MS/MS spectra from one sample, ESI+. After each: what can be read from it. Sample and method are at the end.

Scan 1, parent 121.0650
121.065 100 = C8H9O+ (precursor), 93.070 37 = C7H9+ (CO lost), 103.054 24 = C8H7+ (H2O lost), 91.054 20 = C7H7+ (CH2O lost), 79.021 18, 95.049 14 = C6H7O+ (C2H2 lost), 107.073 12, 74.060 7, 79.018 7 = C5H3O+ (C3H6 lost), 88.023 4
-> The ion is C8H9O+. Confidence 1.00. RT 0.4 min.

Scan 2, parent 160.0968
142.087 100 = C7H12NO2+ (H2O lost), 160.097 80 = C7H14NO3+ (precursor), 113.964 70, 98.060 67 = C5H8NO+ (C2H6O2 lost), 101.060 46 = C5H9O2+ (C2H5NO lost), 60.081 30 = C3H10N+ (C4H4O3 lost), 131.975 23, 142.123 20, 72.081 12 = C4H10N+ (C3H4O3 lost), 86.060 12 = C4H8NO+ (C3H6O2 lost)
-> C7H14NO3+; most likely C7H13NO3 as [M+H]+. No structure assigned. Confidence 0.92. RT 0.4 min.
Ranked candidates for C7H13NO3 [M+H]+: 12% 1-(2,3-dihydroxypropyl)pyrrolidin-2-one, O=C1CCCN1CC(O)CO (in silico); 88% something else

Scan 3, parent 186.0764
140.071 100 = C7H10NO2+ (CH2O2 lost), 86.096 39 = C5H12N+ (C3O4 lost), 112.076 22 = C6H10NO+ (C2H2O3 lost), 170.081 13, 84.081 12 = C5H10N+ (C3H2O4 lost), 186.076 12 = C8H12NO4+ (precursor), 147.113 11, 130.087 9 = C6H12NO2+ (C2O2 lost), 129.102 9, 141.074 8
-> The ion is C8H12NO4+. Confidence 1.00. RT 0.4 min.

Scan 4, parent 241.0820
60.045 100 = C2H6NO+ (C8H7NO4 lost), 241.082 74 = C10H13N2O5+ (precursor), 140.035 37 = C6H6NO3+ (C4H7NO2 lost), 223.071 34 = C10H11N2O4+ (H2O lost), 84.081 29 = C5H10N+ (C5H3NO5 lost), 209.056 28 = C9H9N2O4+ (CH4O lost), 205.061 23 = C10H9N2O3+ (2 H2O lost), 70.065 23 = C4H8N+ (C6H5NO5 lost), 224.092 22, 166.050 19 = C8H8NO3+ (C2H5NO2 lost)
-> C10H13N2O5+; most likely C10H12N2O5 as [M+H]+. No structure assigned. Confidence 0.82. RT 0.4 min.

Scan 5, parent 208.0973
208.097 100 = C11H14NO3+ (precursor), 124.040 30 = C6H6NO2+ (C5H8O lost), 86.097 25, 70.065 17 = C4H8N+ (C7H6O3 lost), 86.060 12 = C4H8NO+ (C7H6O2 lost), 87.044 11 = C4H7O2+ (C7H7NO lost), 84.081 10 = C5H10N+ (C6H4O3 lost), 123.092 10, 190.087 9 = C11H12NO2+ (H2O lost), 162.091 8 = C10H12NO+ (CH2O2 lost)
-> The ion is C11H14NO3+. Confidence 0.99. RT 0.4 min.
Ranked candidates for C11H13NO3 [M+H]+: 17% thurfyl nicotinate, O=C(OCC1CCCO1)c1cccnc1; 83% something else

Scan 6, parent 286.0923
268.082 100 = C12H14NO6+ (H2O lost), 208.061 42 = C10H10NO4+ (C2H6O3 lost), 178.050 37 = C9H8NO3+ (C3H8O4 lost), 160.039 28 = C9H6NO2+ (C3H10O5 lost), 232.060 25 = C12H10NO4+ (3 H2O lost), 250.071 23 = C12H12NO5+ (2 H2O lost), 190.050 20 = C10H8NO3+ (C2H8O4 lost), 269.085 17, 211.108 14, 70.065 13 = C4H8N+
-> C12H16NO7+; most likely C12H15NO7 as [M+H]+. No structure assigned. Confidence 0.98. RT 0.4 min.

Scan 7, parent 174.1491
174.149 100 = C9H20NO2+ (precursor), 86.097 20 = C5H12N+ (C4H8O2 lost), 60.081 14 = C3H10N+ (C6H10O2 lost), 128.071 12, 70.065 9 = C4H8N+ (C5H12O2 lost), 58.066 8 = C3H8N+ (C6H12O2 lost), 156.138 7 = C9H18NO+ (H2O lost), 159.076 6, 84.045 5 = C4H6NO+ (C5H14O lost), 59.073 5
-> The ion is C9H20NO2+. Confidence 0.99. RT 0.4 min.

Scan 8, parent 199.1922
72.081 100 = C4H10N+ (C6H13N3 lost), 199.192 87 = C10H23N4+ (precursor), 86.096 79 = C5H12N+ (C5H11N3 lost), 181.097 58, 153.102 56, 171.088 49, 114.103 47 = C5H12N3+ (C5H11N lost), 70.065 44 = C4H8N+ (C6H15N3 lost), 128.118 35 = C6H14N3+ (C4H9N lost), 60.056 33
-> C10H23N4+; most likely C10H22N4 as [M+H]+. No structure assigned. Confidence 0.94. RT 0.4 min.
Ranked candidates for C10H22N4 [M+H]+: 48% 1-(4-aminobutyl)-2-(3-methylbut-2-enyl)guanidine, CC(C)=CCNC(=N)NCCCCN; 52% something else

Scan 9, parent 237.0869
180.066 100 = C9H10NO3+ (C2H3NO lost), 136.076 43 = C8H10NO+ (C3H3NO3 lost), 56.050 43 = C3H6N+ (C8H7NO4 lost), 237.086 36 = C11H13N2O4+ (precursor), 162.055 27 = C9H8NO2+ (C2H5NO2 lost), 182.081 25 = C9H12NO3+ (C2HNO lost), 219.076 24 = C11H11N2O3+ (H2O lost), 84.081 19 = C5H10N+ (C6H3NO4 lost), 192.066 17 = C10H10NO3+ (CH3NO lost), 165.055 17 = C9H9O3+ (C2H4N2O lost)
-> C11H13N2O4+; most likely C11H12N2O4 as [M+H]+. No structure assigned. Confidence 0.82. RT 0.4 min.
Ranked candidates for C11H12N2O4 [M+H]+: 16% N=CC(=O)NC(Cc1ccc(O)cc1)C(=O)O (in silico); 84% something else

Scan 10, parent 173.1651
86.097 100 = C5H12N+ (C4H9NO lost), 173.165 50 = C9H21N2O+ (precursor), 156.138 42 = C9H18NO+ (NH3 lost), 128.071 12, 100.076 10 = C5H10NO+ (C4H11N lost), 103.123 8 = C5H15N2+ (C4H6O lost), 71.049 7 = C4H7O+ (C5H14N2 lost), 128.951 6, 114.091 6 = C6H12NO+ (C3H9N lost), 87.100 5
-> C9H21N2O+; most likely C9H20N2O as [M+H]+. No structure assigned. Class: Carboximidic acids and derivatives. Confidence 0.98. RT 0.5 min.

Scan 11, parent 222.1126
162.055 100 = C9H8NO2+ (C3H8O lost), 222.113 84 = C12H16NO3+ (precursor), 164.071 21 = C9H10NO2+ (C3H6O lost), 107.049 12 = C7H7O+ (C5H9NO2 lost), 116.071 10 = C5H10NO2+ (C7H6O lost), 205.098 9, 86.097 8 = C5H12N+ (C7H4O3 lost), 70.065 5 = C4H8N+ (C8H8O3 lost), 206.081 4 = C11H12NO3+ (CH4 lost), 178.086 4 = C10H12NO2+ (C2H4O lost)
-> C12H16NO3+; most likely C12H15NO3 as [M+H]+. No structure assigned. Confidence 0.76. RT 0.5 min.

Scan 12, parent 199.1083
199.108 100 = C9H15N2O3+ (precursor), 181.097 75 = C9H13N2O2+ (H2O lost), 86.097 74 = C5H12N+ (C4H3NO3 lost), 163.087 69 = C9H11N2O+ (2 H2O lost), 72.081 60 = C4H10N+ (C5H5NO3 lost), 171.088 50, 121.076 30 = C7H9N2+ (C2H6O3 lost), 182.082 29 = C9H12NO3+ (NH3 lost), 153.102 27 = C8H13N2O+ (CH2O2 lost), 70.065 26 = C4H8N+ (C5H7NO3 lost)
-> C9H15N2O3+; most likely C9H14N2O3 as [M+H]+. No structure assigned. Confidence 0.84. RT 0.5 min.
Ranked candidates for C9H14N2O3 [M+H]+: 8% 2-Methyl-3-(2',3',4'-trihydroxybutyl)pyrazine, Cc1nccnc1CC(O)C(O)CO; 4% 4-(6-methylpyrazin-2-yl)butane-1,2,3-triol, Cc1cncc(CC(O)C(O)CO)n1; 88% something else

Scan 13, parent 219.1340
60.045 100 = C2H6NO+ (C7H13NO3 lost), 132.102 98 = C6H14NO2+ (C3H5NO2 lost), 86.097 92 = C5H12N+ (C4H7NO4 lost), 173.129 91 = C8H17N2O2+ (CH2O2 lost), 219.134 21 = C9H19N2O4+ (precursor), 87.055 11 = C3H7N2O+ (C6H12O3 lost), 128.107 10 = C7H14NO+ (C2H5NO3 lost), 201.124 10 = C9H17N2O3+ (H2O lost), 72.081 8 = C4H10N+ (C5H9NO4 lost), 174.132 7
-> Level 2: Serylleucine | C9H18N2O4 | [M+H]+ | CC(C)CC(NC(=O)C(N)CO)C(=O)O Ambiguous: Ser-Ile (CCC(C)C(NC(=O)C(N)CO)C(=O)O) fits too. RT 0.5 min.

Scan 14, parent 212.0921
194.082 100 = C10H12NO3+ (H2O lost), 176.071 48 = C10H10NO2+ (2 H2O lost), 212.092 30 = C10H14NO4+ (precursor), 195.085 12, 177.074 6, 185.104 5, 148.076 5 = C9H10NO+ (CH2O2 + H2O lost), 120.081 4 = C8H10N+ (C2H4O4 lost), 166.050 2
-> The ion is C10H14NO4+. Confidence 1.00. RT 0.5 min.

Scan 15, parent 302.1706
70.065 100 = C4H8N+, 86.097 63 = C5H12N+, 215.139 60 = C10H19N2O3+ (C3H5NO2 lost), 157.097 58 = C7H13N2O2+ (C6H11NO3 lost), 200.140 45 = C9H18N3O2+ (C4H6O3 lost), 185.092 35 = C8H13N2O3+ (C5H11NO2 lost), 72.081 19 = C4H10N+, 157.134 18 = C8H17N2O+ (C5H7NO4 lost), 302.171 16 = C13H24N3O5+ (precursor), 116.071 15 = C5H10NO2+ (C8H14N2O3 lost)
-> C13H24N3O5+; most likely C13H23N3O5 as [M+H]+. No structure assigned. Confidence 0.96. RT 0.5 min.
Ranked candidates for C13H23N3O5 [M+H]+: 9% Ser-Pro-Val, CC(C)C(NC(=O)C1CCCN1C(=O)C(N)CO)C(=O)O; 5% Pro-Ser-Val, CC(C)C(NC(=O)C(CO)NC(=O)C1CCCN1)C(=O)O; 86% something else

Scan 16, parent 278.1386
278.139 100 = C15H20NO4+ (precursor), 126.092 63 = C7H12NO+ (C8H8O3 lost), 70.065 35 = C4H8N+, 158.060 13 = C10H8NO+ (C5H12O3 lost), 86.096 12 = C5H12N+ (C10H8O4 lost), 81.034 11 = C5H5O+ (C10H15NO3 lost), 84.081 11 = C5H10N+ (C10H10O4 lost), 108.081 8 = C7H10N+ (C8H10O4 lost), 262.108 8 = C14H16NO4+ (CH4 lost), 201.092 7 = C13H13O2+ (C2H7NO2 lost)
-> The ion is C15H20NO4+. Confidence 0.96. RT 0.5 min.

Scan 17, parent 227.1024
70.065 100 = C4H8N+ pyrrolinium (proline/pyrrolidine immonium), 116.071 70 = C5H10NO2+ (C5H5NO2 lost), 209.092 65 = C10H13N2O3+ (H2O lost), 84.045 47 = C4H6NO+ (*C1CCC(=O)N1), 181.097 45 = C9H13N2O2+ (CH2O2 lost), 227.102 35 = C10H15N2O4+ (precursor), 112.076 12, 84.081 11 = C5H10N+ (C5H5NO4 lost), 140.071 9, 86.097 9 = C5H12N+ (C5H3NO4 lost)
-> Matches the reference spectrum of PyroGlu-Pro. Formula C10H14N2O4, ion [M+H]+, structure O=C1CCC(C(=O)N2CCCC2C(=O)O)N1. Regioisomers cannot be ruled out by MS2. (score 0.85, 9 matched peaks). RT 0.5 min.

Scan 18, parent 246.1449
166.087 100 = C9H12NO2+ (CH8N2O2 lost), 212.092 94, 141.103 89 = C7H13N2O+ (C3H7NO3 lost), 116.071 71 = C5H10NO2+ (C5H10N2O2 lost), 87.055 68 = C3H7N2O+ (C7H13NO3 lost), 187.108 60 = C8H15N2O3+ (C2H5NO lost), 86.097 54 = C5H12N+ (C5H8N2O4 lost), 104.053 47, 229.118 41 = C10H17N2O4+ (NH3 lost), 200.140 32 = C9H18N3O2+ (CH2O2 lost)
-> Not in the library, but it fragments like aspartylleucine (CC(C)CC(NC(=O)C(N)CC(=O)O)C(=O)O) offset by -0.9840 = +HN -O. Formula C10H19N3O4, [M+H]+. The scaffold is a hypothesis. RT 0.5 min.

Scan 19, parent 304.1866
86.097 100 = C5H12N+, 187.144 48 = C9H19N2O2+ (C4H7NO3 lost), 157.134 47 = C8H17N2O+ (C5H9NO4 lost), 72.081 24 = C4H10N+, 209.129 20 = C11H17N2O2+ (C2H9NO3 lost), 215.139 19 = C10H19N2O3+ (C3H7NO2 lost), 74.060 19 = C3H8NO+, 152.032 18, 165.055 18 = C9H9O3+ (C4H17N3O2 lost), 191.103 14 = C7H15N2O4+ (C6H11NO lost)
-> C13H26N3O5+; most likely C13H25N3O5 as [M+H]+. No structure assigned. Confidence 0.96. RT 0.6 min.
Ranked candidates for C13H25N3O5 [M+H]+: 23% Ile-Ala-Thr, CCC(C)C(N)C(=O)NC(C)C(=O)NC(C(=O)O)C(C)O; 6% Leu-Ala-Thr, CC(C)CC(N)C(=O)NC(C)C(=O)NC(C(=O)O)C(C)O; 71% something else

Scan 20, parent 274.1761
86.097 100 = C5H12N+ (C7H12N2O4 lost), 157.134 84 = C8H17N2O+ (C4H7NO3 lost), 130.087 36 = C6H12NO2+ (C6H12N2O2 lost), 84.081 33 = C5H10N+ (C7H14N2O4 lost), 70.066 27 = C4H8N+, 185.129 22 = C9H17N2O2+ (C3H7NO2 lost), 72.081 22 = C4H10N+, 140.071 13 = C7H10NO2+ (C5H14N2O2 lost), 112.076 12 = C6H10NO+ (C6H14N2O3 lost), 129.102 11 = C6H13N2O+ (C6H11NO3 lost)
-> C12H24N3O4+; most likely C12H23N3O4 as [M+H]+. No structure assigned. Confidence 0.95. RT 0.6 min.

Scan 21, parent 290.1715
173.129 100 = C8H17N2O2+ (C4H7NO3 lost), 86.097 69 = C5H12N+, 70.065 58 = C4H8N+, 81.034 53 = C5H5O+, 143.118 29 = C7H15N2O+ (C5H9NO4 lost), 159.092 26 = C10H11N2+ (C2H13NO5 lost), 201.124 20 = C9H17N2O3+ (C3H7NO2 lost), 58.066 18 = C3H8N+, 84.081 18 = C5H10N+, 60.045 14 = C2H6NO+
-> C12H24N3O5+; most likely C12H23N3O5 as [M+H]+. No structure assigned. Confidence 0.99. RT 0.6 min.
Ranked candidates for C12H23N3O5 [M+H]+: 18% Ser-Ala-Ile, CCC(C)C(NC(=O)C(C)NC(=O)C(N)CO)C(=O)O; 5% Ser-Ala-Leu, CC(C)CC(NC(=O)C(C)NC(=O)C(N)CO)C(=O)O; 4% Ala-Ser-Ile, CCC(C)C(NC(=O)C(CO)NC(=O)C(C)N)C(=O)O; 73% something else

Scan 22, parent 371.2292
371.229 100 = C17H31N4O5+ (precursor), 130.087 85 = C6H12NO2+, 84.081 84 = C5H10N+, 147.113 73 = C6H15N2O2+, 197.129 58 = C10H17N2O2+ (C7H14N2O3 lost), 129.103 50 = C6H13N2O+, 86.097 41 = C5H12N+, 129.066 33 = C5H9N2O2+, 84.045 17 = C4H6NO+, 70.066 17 = C4H8N+
-> The ion is C17H31N4O5+. Confidence 1.00. RT 0.6 min.
Ranked candidates: 22% Pyroglutamylisoleucyllysine, CCC(C)C(NC(=O)C1CCC(=O)N1)C(=O)NC(CCCCN)C(=O)O as [M+H]+; 7% PyroGlu-Leu-Lys, CC(C)CC(NC(=O)C1CCC(=O)N1)C(=O)NC(CCCCN)C(=O)O as [M+H]+; 4% glutamylisoleucyllysine, CCC(C)C(NC(=O)C(N)CCC(=O)O)C(=O)NC(CCCCN)C(=O)O as [M+H-H2O]+; 4% glutamylleucyllysine, CC(C)CC(NC(=O)C(N)CCC(=O)O)C(=O)NC(CCCCN)C(=O)O as [M+H-H2O]+; 63% something else

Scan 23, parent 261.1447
197.129 100 = C10H17N2O2+ (CH2O2 + H2O lost), 132.102 82 = C6H14NO2+ (C5H7NO3 lost), 86.097 75 = C5H12N+ (C6H9NO5 lost), 243.134 64 = C11H19N2O4+ (H2O lost), 84.045 62 = C4H6NO+ (C7H15NO4 lost), 154.050 31, 102.055 18 = C4H8NO2+ (C7H13NO3 lost), 70.065 16 = C4H8N+ (C7H13NO5 lost), 153.042 16, 120.081 13 = C8H10N+ (C3H11NO5 lost)
-> C11H21N2O5+; most likely C11H20N2O5 as [M+H]+. No structure assigned. Confidence 0.98. RT 0.7 min.
Ranked candidates for C11H20N2O5 [M+H]+: 19% Glu-Leu, CC(C)CC(NC(=O)C(N)CCC(=O)O)C(=O)O; 10% glutamylisoleucine, CCC(C)C(NC(=O)C(N)CCC(=O)O)C(=O)O; 71% something else

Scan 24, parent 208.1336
208.134 100 = C12H18NO2+ (precursor), 131.050 21 = C9H7O+ (C3H11NO lost), 120.081 16 = C8H10N+ (C4H8O2 lost), 103.054 10 = C8H7+ (C4H11NO2 lost), 184.970 9, 107.049 9 = C7H7O+ (C5H11NO lost), 60.081 7 = C3H10N+ (C9H8O2 lost), 149.060 6 = C9H9O2+ (C3H9N lost), 84.960 6, 84.081 5 = C5H10N+ (C7H8O2 lost)
-> The ion is C12H18NO2+. Confidence 0.96. RT 0.7 min.

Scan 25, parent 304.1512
86.097 100 = C5H12N+, 127.051 74 = C5H7N2O2+ (C7H15NO4 lost), 132.102 58 = C6H14NO2+ (C6H8N2O4 lost), 90.977 25, 145.061 22 = C5H9N2O3+ (C7H13NO3 lost), 173.056 21 = C6H9N2O4+ (C6H13NO2 lost), 72.081 20 = C4H10N+, 159.092 20 = C10H11N2+ (C2H11NO6 lost), 84.081 18 = C5H10N+, 304.155 17
-> C12H22N3O6+; most likely C12H21N3O6 as [M+H]+. No structure assigned. Confidence 0.95. RT 0.7 min.
Ranked candidates for C12H21N3O6 [M+H]+: 14% Gly-Asp-Ile, CCC(C)C(NC(=O)C(CC(=O)O)NC(=O)CN)C(=O)O; 7% Gly-Asp-Leu, CC(C)CC(NC(=O)C(CC(=O)O)NC(=O)CN)C(=O)O; 4% Asp-Gly-Leu, CC(C)CC(NC(=O)CNC(=O)C(N)CC(=O)O)C(=O)O; 75% something else

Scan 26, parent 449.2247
86.097 100 = C5H12N+, 217.082 33 = C8H13N2O5+, 233.149 14 = C10H21N2O4+, 171.077 13 = C7H11N2O3+, 189.087 12 = C7H13N2O4+, 74.060 8 = C3H8NO+, 215.139 8 = C10H19N2O3+, 330.167 7 = C14H24N3O6+ (C4H9NO3 lost), 201.124 7 = C9H17N2O3+, 87.100 5
-> C18H33N4O9+; most likely C18H32N4O9 as [M+H]+. No structure assigned. Class: Polypeptides. Confidence 0.99. RT 0.7 min.

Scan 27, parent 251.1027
70.065 100 = C4H8N+ (C8H7NO4 lost), 251.103 17 = C12H15N2O4+ (precursor), 166.086 15 = C9H12NO2+ (C3H3NO2 lost), 120.081 9 = C8H10N+ (C4H5NO4 lost), 60.045 8 = C2H6NO+ (C10H9NO3 lost), 80.050 4 = C5H6N+ (C7H9NO4 lost), 71.069 4, 207.113 4, 192.004 3
-> C12H15N2O4+; most likely C12H14N2O4 as [M+H]+. No structure assigned. Confidence 0.89. RT 0.8 min.
Ranked candidates for C12H14N2O4 [M+H]+: 12% O=C(O)c1cc(NC(=O)C2CCCN2)ccc1O; 88% something else

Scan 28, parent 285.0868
267.076 100 = C15H11N2O3+ (H2O lost), 268.080 23, 285.087 20 = C15H13N2O4+ (precursor), 239.082 10 = C14H11N2O2+ (CH2O2 lost), 188.071 7 = C11H10NO2+ (C4H3NO2 lost), 223.086 6 = C14H11N2O+ (CH2O3 lost), 154.050 5 = C7H8NO3+ (C8H5NO lost), 70.065 4, 84.081 4, 86.096 3
-> C15H13N2O4+; most likely C15H12N2O4 as [M+H]+. No structure assigned. Confidence 0.81. RT 0.8 min.
Ranked candidates for C15H12N2O4 [M+H]+: 14% Griseoluteic acid, COc1ccc(CO)c2nc3cccc(C(=O)O)c3nc12; 4% 5-(2-hydroxyacetyl)-5,10-dihydrophenazine-1-carboxylic acid, O=C(O)c1cccc2c1Nc1ccccc1N2C(=O)CO; 82% something else

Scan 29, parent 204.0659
186.055 100 = C11H8NO2+ (H2O lost), 204.066 63 = C11H10NO3+ (precursor), 120.081 28 = C8H10N+ (C3O3 lost), 138.055 19 = C7H8NO2+ (C4H2O lost), 187.059 13, 86.097 11, 109.065 6, 144.066 6, 126.055 5, 142.065 5 = C10H8N+ (CH2O3 lost)
-> C11H10NO3+; most likely C11H9NO3 as [M+H]+. No structure assigned. Confidence 0.79. RT 0.8 min.

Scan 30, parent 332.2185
86.097 100 = C5H12N+, 185.165 70 = C10H21N2O+ (C5H9NO4 lost), 72.081 65 = C4H10N+, 213.160 15 = C11H21N2O2+ (C4H9NO3 lost), 171.113 13 = C8H15N2O2+ (C7H15NO3 lost), 183.077 13, 143.118 11 = C7H15N2O+ (C8H15NO4 lost), 84.045 11 = C4H6NO+, 125.024 11 = C6H5O3+, 70.065 10 = C4H8N+
-> C15H30N3O5+; most likely C15H29N3O5 as [M+H]+. No structure assigned. Confidence 0.94. RT 0.8 min.

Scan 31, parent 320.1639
143.118 100 = C7H15N2O+ (C6H11NO3S lost), 72.081 47 = C4H10N+, 171.113 32, 150.059 31 = C5H12NO2S+ (C8H14N2O2 lost), 144.121 8, 104.053 7 = C4H10NS+, 133.032 6 = C5H9O2S+ (C8H17N3O2 lost), 70.065 5 = C4H8N+, 86.097 5 = C5H12N+, 172.116 3
-> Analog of Leu-met (CSCCC(NC(=O)C(N)CC(C)C)C(=O)O); mass difference +57.0215, +C2H3NO. Likely C13H25N3O4S, observed as [M+H]+. The link is tentative. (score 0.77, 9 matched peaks). RT 0.9 min.

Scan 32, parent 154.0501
154.050 100 = C7H8NO3+ (precursor), 136.040 39 = C7H6NO2+ (H2O lost), 113.964 12, 108.045 9 = C6H6NO+ (CH2O2 lost), 72.937 5, 131.975 3, 137.043 3, 149.962 2, 80.050 2 = C5H6N+ (C2H2O3 lost), 90.948 2
-> C7H8NO3+; most likely C7H7NO3 as [M+H]+. No structure assigned. Confidence 0.95. RT 0.9 min.
Ranked candidates for C7H7NO3 [M+H]+: 44% 5-Aminosalicylic acid, Nc1ccc(O)c(C(=O)O)c1; 6% Iso-maleimycin, O=C1NC(=O)C2=C1CC(O)C2; 6% 2-Amino-5-hydroxybenzoic acid, Nc1ccc(O)cc1C(=O)O; 6% 3-Hydroxyanthranilic acid, Nc1c(O)cccc1C(=O)O; 38% something else

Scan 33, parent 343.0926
325.082 100 = C17H13N2O5+ (H2O lost), 307.072 29 = C17H11N2O4+ (2 H2O lost), 70.065 28 = C4H8N+, 343.091 28 = C17H15N2O6+ (precursor), 326.085 25, 327.060 25, 72.081 12, 309.145 10, 229.155 9, 116.071 7
-> The ion is C17H15N2O6+. Confidence 0.91. RT 0.9 min.

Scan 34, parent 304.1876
145.097 100 = C6H13N2O2+ (C7H13NO3 lost), 173.092 62 = C7H13N2O3+ (C6H13NO2 lost), 86.097 31 = C5H12N+, 277.027 27, 74.060 25 = C3H8NO+, 269.055 24, 100.076 22 = C5H10NO+, 132.102 22 = C6H14NO2+ (C7H12N2O3 lost), 287.066 21, 90.977 19
-> C13H26N3O5+; most likely C13H25N3O5 as [M+H]+. No structure assigned. Confidence 0.96. RT 1.0 min.
Ranked candidates for C13H25N3O5 [M+H]+: 8% Ala-Thr-Leu, CC(C)CC(NC(=O)C(NC(=O)C(C)N)C(C)O)C(=O)O; 5% Ala-Thr-Ile, CCC(C)C(NC(=O)C(NC(=O)C(C)N)C(C)O)C(=O)O; 87% something else

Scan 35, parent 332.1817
173.092 100 = C7H13N2O3+ (C7H13NO3 lost), 86.097 64 = C5H12N+, 201.088 58 = C8H13N2O4+ (C6H13NO2 lost), 123.044 36 = C7H7O2+, 102.055 30 = C4H8NO2+, 155.082 27 = C7H11N2O2+ (C7H15NO4 lost), 159.092 24 = C10H11N2+ (C4H15NO6 lost), 132.102 23 = C6H14NO2+, 297.112 18, 72.081 15 = C4H10N+
-> C14H26N3O6+; most likely C14H25N3O6 as [M+H]+. No structure assigned. Confidence 0.95. RT 1.0 min.

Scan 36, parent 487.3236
200.140 100 = C9H18N3O2+, 86.097 93 = C5H12N+, 228.135 36 = C10H18N3O3+, 487.323 34 = C22H43N6O6+ (precursor), 147.113 34 = C6H15N2O2+, 129.103 22 = C6H13N2O+, 260.197 21 = C12H26N3O3+, 341.219 20 = C16H29N4O4+ (C6H14N2O2 lost), 130.087 20 = C6H12NO2+, 84.081 17 = C5H10N+
-> C22H43N6O6+; most likely C22H42N6O6 as [M+H]+. No structure assigned. Class: Polypeptides. Confidence 0.96. RT 1.0 min.

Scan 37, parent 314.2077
215.139 100 = C10H19N2O3+ (C5H9NO lost), 70.065 83 = C4H8N+, 72.081 27 = C4H10N+, 169.134 16 = C9H17N2O+ (C6H11NO3 lost), 314.208 15 = C15H28N3O4+ (precursor), 197.129 11 = C10H17N2O2+ (C5H11NO2 lost), 157.098 9 = C7H13N2O2+ (C8H15NO2 lost), 216.143 9, 116.071 7 = C5H10NO2+ (C10H18N2O2 lost), 86.097 7 = C5H12N+
-> C15H28N3O4+; most likely C15H27N3O4 as [M+H]+. No structure assigned. Confidence 0.97. RT 1.1 min.
Ranked candidates for C15H27N3O4 [M+H]+: 22% Val-Pro-Val, CC(C)C(N)C(=O)N1CCCC1C(=O)NC(C(=O)O)C(C)C; 8% Pro-Val-Val, CC(C)C(NC(=O)C(NC(=O)C1CCCN1)C(C)C)C(=O)O; 6% Val-Val-Pro, CC(C)C(N)C(=O)NC(C(=O)N1CCCC1C(=O)O)C(C)C; 64% something else

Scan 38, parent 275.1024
275.103 100 = C14H15N2O4+ (precursor), 257.092 36 = C14H13N2O3+ (H2O lost), 159.092 29 = C10H11N2+ (C4H4O4 lost), 259.108 22, 144.081 11 = C10H10N+ (C4H5NO4 lost), 132.081 8 = C9H10N+ (C5H5NO4 lost), 170.060 6 = C11H8NO+ (C3H7NO3 lost), 258.096 5, 130.065 5 = C9H8N+ (C5H7NO4 lost), 229.097 4 = C13H13N2O2+ (CH2O2 lost)
-> C14H15N2O4+; most likely C14H14N2O4 as [M+H]+. No structure assigned. Confidence 0.78. RT 1.1 min.
